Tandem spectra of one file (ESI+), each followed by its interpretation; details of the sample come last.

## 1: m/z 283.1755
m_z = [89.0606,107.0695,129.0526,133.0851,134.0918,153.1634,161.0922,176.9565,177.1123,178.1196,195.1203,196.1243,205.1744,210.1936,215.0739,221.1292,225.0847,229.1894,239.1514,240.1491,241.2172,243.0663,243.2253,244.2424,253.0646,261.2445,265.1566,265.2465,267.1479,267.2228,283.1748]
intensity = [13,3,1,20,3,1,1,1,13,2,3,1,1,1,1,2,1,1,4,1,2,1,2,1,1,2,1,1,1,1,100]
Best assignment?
Best structure, with high confidence: Hexaethylene glycol, OCCOCCOCCOCCOCCOCCO (C12H26O7, [M+H]+). Likely class: Organooxygen compounds. RT = 2.1 min.
Annotated peaks: 89.0606 C4H9O2+; 107.0695 C4H11O3+; 133.0851 C6H13O3+; 153.1634 C11H21+; 177.1123 C8H17O4+; 239.1514 C10H23O6+ loss of C2H4O; 283.1748 C12H27O7+ precursor
Possible structures for C12H26O7 [M+H]+ (probability): Hexaethylene glycol, OCCOCCOCCOCCOCCOCCO, p=0.91; something else, p=0.09

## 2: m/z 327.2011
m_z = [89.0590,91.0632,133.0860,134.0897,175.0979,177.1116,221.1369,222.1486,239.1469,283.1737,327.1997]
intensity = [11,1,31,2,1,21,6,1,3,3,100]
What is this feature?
Best structure, with high confidence: heptaethylene glycol, OCCOCCOCCOCCOCCOCCOCCO (C14H30O8, [M+H]+). Likely class: Organooxygen compounds. RT = 2.3 min.
Annotated peaks: 89.0590 C4H9O2+; 133.0860 C6H13O3+; 177.1116 C8H17O4+; 327.1997 C14H31O8+ precursor
Possible structures for C14H30O8 [M+H]+ (probability): heptaethylene glycol, OCCOCCOCCOCCOCCOCCOCCO, p=0.95; something else, p=0.05

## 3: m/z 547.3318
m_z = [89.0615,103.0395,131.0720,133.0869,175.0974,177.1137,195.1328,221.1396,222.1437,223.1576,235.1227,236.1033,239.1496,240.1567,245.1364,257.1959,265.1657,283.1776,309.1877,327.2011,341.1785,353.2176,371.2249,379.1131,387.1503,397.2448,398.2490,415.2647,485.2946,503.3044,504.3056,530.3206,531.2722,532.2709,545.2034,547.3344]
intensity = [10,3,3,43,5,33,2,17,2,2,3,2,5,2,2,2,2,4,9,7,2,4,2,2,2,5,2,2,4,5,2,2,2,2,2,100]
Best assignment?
The ion is C24H51O13+. RT = 2.8 min.
Annotated peaks: 103.0395 C4H7O3+; 131.0720 C6H11O3+; 133.0869 C6H13O3+; 175.0974 C8H15O4+; 177.1137 C8H17O4+; 221.1396 C10H21O5+; 239.1496 C10H23O6+; 265.1657 C12H25O6+; 283.1776 C12H27O7+; 327.2011 C14H31O8+; 353.2176 C16H33O8+; 397.2448 C18H37O9+; 485.2946 C22H45O11+ loss of C2H6O2; 503.3044 C22H47O12+ loss of C2H4O; 547.3344 C24H51O13+ precursor

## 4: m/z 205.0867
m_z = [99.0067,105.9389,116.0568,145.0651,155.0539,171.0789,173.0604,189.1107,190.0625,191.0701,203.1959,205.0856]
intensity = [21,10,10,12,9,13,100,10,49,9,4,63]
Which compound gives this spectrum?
The ion is C12H13O3+. RT = 3.1 min.
Annotated peaks: 145.0651 C10H9O+ loss of C2H4O2; 173.0604 C11H9O2+ loss of CH4O; 191.0701 C11H11O3+ loss of CH2; 205.0856 C12H13O3+ precursor

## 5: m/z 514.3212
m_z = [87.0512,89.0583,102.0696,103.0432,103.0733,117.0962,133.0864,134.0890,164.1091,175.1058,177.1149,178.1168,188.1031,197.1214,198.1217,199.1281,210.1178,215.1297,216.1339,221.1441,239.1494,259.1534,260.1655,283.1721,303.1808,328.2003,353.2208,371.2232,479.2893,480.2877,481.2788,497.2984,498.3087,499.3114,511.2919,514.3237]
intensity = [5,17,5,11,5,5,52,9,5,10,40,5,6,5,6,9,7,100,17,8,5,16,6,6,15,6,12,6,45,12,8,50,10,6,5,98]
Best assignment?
The ion is C23H48NO11+. RT = 3.8 min.
Annotated peaks: 133.0864 C6H13O3+; 215.1297 C11H19O4+; 239.1494 C10H23O6+; 259.1534 C13H23O5+; 260.1655 C16H22NO2+; 328.2003 C13H30NO8+; 353.2208 C16H33O8+; 479.2893 C23H43O10+ loss of H2O + NH3; 497.2984 C23H45O11+ loss of NH3; 514.3237 C23H48NO11+ precursor

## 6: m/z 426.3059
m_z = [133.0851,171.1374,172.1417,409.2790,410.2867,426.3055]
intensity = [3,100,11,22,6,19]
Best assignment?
Likely formula C20H40O8 ([M+NH4]+, ion C20H44NO8+). Likely class: Fatty Acyls. RT = 4.9 min.
Annotated peaks: 171.1374 C10H19O2+; 409.2790 C20H41O8+ loss of NH3; 426.3055 C20H44NO8+ precursor
Possible structures for C20H40O8 [M+NH4]+ (probability): CCCCCCCC(=O)OCCOCCOCCOCCOCCOCCO, p=0.32; CCCCC(CC)C(=O)OCCOCCOCCOCCOCCOCCO, p=0.26; something else, p=0.42

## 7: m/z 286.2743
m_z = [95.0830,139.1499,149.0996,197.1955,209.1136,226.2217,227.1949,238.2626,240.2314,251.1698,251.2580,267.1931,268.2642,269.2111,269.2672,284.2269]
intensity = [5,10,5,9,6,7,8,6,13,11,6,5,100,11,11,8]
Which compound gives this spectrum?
Likely formula C17H35NO2 ([M+H]+, ion C17H36NO2+). RT = 5.4 min.
Annotated peaks: 139.1499 C10H19+; 240.2314 C15H30NO+ loss of C2H6O; 268.2642 C17H34NO+ loss of H2O

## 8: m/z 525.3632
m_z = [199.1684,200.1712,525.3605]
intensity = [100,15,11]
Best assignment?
The ion is C26H53O10+. This ion alone may not settle the call. RT = 5.7 min.
Annotated peaks: 199.1684 C12H23O2+; 525.3605 C26H53O10+ precursor

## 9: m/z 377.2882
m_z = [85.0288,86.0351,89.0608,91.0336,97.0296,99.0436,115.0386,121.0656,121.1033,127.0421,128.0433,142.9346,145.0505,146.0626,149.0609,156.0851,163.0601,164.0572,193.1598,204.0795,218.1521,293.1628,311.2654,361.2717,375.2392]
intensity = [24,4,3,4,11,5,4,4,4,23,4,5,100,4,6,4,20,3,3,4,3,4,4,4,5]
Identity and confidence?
Likely formula C20H40O6 ([M+H]+, ion C20H41O6+). Likely class: Fatty Acyls. RT = 5.9 min.
Annotated peaks: 85.0288 C4H5O2+; 97.0296 C5H5O2+; 99.0436 C5H7O2+; 145.0505 C6H9O4+; 149.0609 C9H9O2+; 163.0601 C6H11O5+
Possible structures for C20H40O6 [M+H]+ (probability): 2-(hydroxymethyl)-6-tetradecoxyoxane-3,4,5-triol, CCCCCCCCCCCCCCOC1OC(CO)C(O)C(O)C1O, p=0.50; 2-[(1R)-1,2-dihydroxyethyl]-5-tetradecoxyoxolane-3,4-diol, CCCCCCCCCCCCCCOC1OC(C(O)CO)C(O)C1O, p=0.04; something else, p=0.46

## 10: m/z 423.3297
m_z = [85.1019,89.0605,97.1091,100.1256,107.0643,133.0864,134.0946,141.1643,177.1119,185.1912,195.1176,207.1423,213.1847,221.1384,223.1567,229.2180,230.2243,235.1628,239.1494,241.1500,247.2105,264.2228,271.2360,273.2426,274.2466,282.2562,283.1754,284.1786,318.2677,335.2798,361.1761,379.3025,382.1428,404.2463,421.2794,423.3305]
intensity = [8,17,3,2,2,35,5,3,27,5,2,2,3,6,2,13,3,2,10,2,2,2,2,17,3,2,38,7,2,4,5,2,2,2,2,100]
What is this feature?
Likely formula C22H46O7 ([M+H]+, ion C22H47O7+). RT = 5.9 min.
Annotated peaks: 85.1019 C6H13+; 89.0605 C4H9O2+; 133.0864 C6H13O3+; 141.1643 C10H21+; 177.1119 C8H17O4+; 185.1912 C12H25O+; 213.1847 C13H25O2+; 221.1384 C10H21O5+; 223.1567 C10H23O5+; 229.2180 C14H29O2+; 239.1494 C10H23O6+; 273.2426 C16H33O3+; 283.1754 C12H27O7+; 335.2798 C18H39O5+ loss of C4H8O2; 423.3305 C22H47O7+ precursor
Possible structures for C22H46O7 [M+H]+ (probability): CCCCCCCCCCOCCOCCOCCOCCOCCOCCO, p=0.47; CC(C)CCCCCCCOCCOCCOCCOCCOCCOCCO, p=0.04; CCCCCC(CCC)COCCOCCOCCOCCOCCOCCO, p=0.04; something else, p=0.45

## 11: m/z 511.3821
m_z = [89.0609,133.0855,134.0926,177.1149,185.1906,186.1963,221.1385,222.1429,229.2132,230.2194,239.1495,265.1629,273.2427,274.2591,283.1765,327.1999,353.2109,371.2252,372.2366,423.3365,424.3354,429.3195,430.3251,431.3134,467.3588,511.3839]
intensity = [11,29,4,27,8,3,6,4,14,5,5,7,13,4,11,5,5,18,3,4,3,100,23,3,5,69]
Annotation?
Likely formula C26H54O9 ([M+H]+, ion C26H55O9+). Likely class: Organooxygen compounds. RT = 6.0 min.
Annotated peaks: 89.0609 C4H9O2+; 133.0855 C6H13O3+; 185.1906 C12H25O+; 221.1385 C10H21O5+; 239.1495 C10H23O6+; 273.2427 C16H33O3+; 283.1765 C12H27O7+; 327.1999 C14H31O8+; 423.3365 C22H47O7+ loss of C4H8O2; 429.3195 C24H45O6+ loss of C2H10O3; 467.3588 C24H51O8+ loss of C2H4O; 511.3839 C26H55O9+ precursor
Possible structures for C26H54O9 [M+H]+ (probability): CCCCCCCCCCOCCOCCOCCOCCOCCOCCOCCOCCO, p=0.48; CC(C)CCCCCCCOCCOCCOCCOCCOCCOCCOCCOCCO, p=0.05; CCCCCCC(CCC)OCCOCCOCCOCCOCCOCCOCCOCCO, p=0.03; something else, p=0.44

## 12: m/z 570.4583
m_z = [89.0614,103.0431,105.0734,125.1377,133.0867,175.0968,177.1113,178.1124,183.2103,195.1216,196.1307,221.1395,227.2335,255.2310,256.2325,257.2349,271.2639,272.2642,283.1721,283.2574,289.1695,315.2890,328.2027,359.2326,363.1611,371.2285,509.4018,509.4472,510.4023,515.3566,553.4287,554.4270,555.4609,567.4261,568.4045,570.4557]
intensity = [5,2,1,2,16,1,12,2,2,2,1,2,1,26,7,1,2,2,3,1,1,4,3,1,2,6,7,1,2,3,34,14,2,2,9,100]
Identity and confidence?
The ion is C29H64NO9+. Likely class: Organooxygen compounds. RT = 7.0 min.
Annotated peaks: 89.0614 C4H9O2+; 133.0867 C6H13O3+; 183.2103 C13H27+; 221.1395 C10H21O5+; 255.2310 C16H31O2+; 271.2639 C17H35O2+; 371.2285 C16H35O9+; 553.4287 C29H61O9+ loss of NH3; 554.4270 C28H60NO9+ loss of CH4; 570.4557 C29H64NO9+ precursor

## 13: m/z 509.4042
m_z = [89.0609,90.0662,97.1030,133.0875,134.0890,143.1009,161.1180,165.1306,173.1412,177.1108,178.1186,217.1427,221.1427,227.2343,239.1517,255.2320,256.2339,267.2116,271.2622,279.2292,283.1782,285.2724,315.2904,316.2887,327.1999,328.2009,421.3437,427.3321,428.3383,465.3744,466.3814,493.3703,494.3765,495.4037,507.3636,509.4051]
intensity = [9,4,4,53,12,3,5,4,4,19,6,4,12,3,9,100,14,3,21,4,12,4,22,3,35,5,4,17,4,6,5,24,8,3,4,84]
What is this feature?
Likely formula C27H56O8 ([M+H]+, ion C27H57O8+). RT = 7.0 min.
Annotated peaks: 161.1180 C8H17O3+; 217.1427 C11H21O4+; 239.1517 C10H23O6+; 255.2320 C16H31O2+; 271.2622 C17H35O2+; 283.1782 C12H27O7+; 315.2904 C19H39O3+; 327.1999 C14H31O8+; 509.4051 C27H57O8+ precursor
Possible structures for C27H56O8 [M+H]+ (probability): CCCCCCCCCCCCCOCCOCCOCCOCCOCCOCCOCCO, p=0.20; CC(C)CCCCCCCCCCOCCOCCOCCOCCOCCOCCOCCO, p=0.05; something else, p=0.75

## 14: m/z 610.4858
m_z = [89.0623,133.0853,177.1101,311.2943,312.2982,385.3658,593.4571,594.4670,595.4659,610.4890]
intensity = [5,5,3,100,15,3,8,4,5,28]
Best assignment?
The ion is C32H68NO9+. This ion alone may not settle the call. RT = 8.2 min.
Annotated peaks: 311.2943 C20H39O2+; 610.4890 C32H68NO9+ precursor

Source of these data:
Source: Homo sapiens
MS platform: maXis
Preparation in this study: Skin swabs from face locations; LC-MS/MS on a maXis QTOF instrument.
Material: facial skin swab
Treatment: Colgate facial cleanser
Time: day 1, 24 hours after first use
Dataset: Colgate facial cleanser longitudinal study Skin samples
Keywords: Facial cleanser, skin, temporal
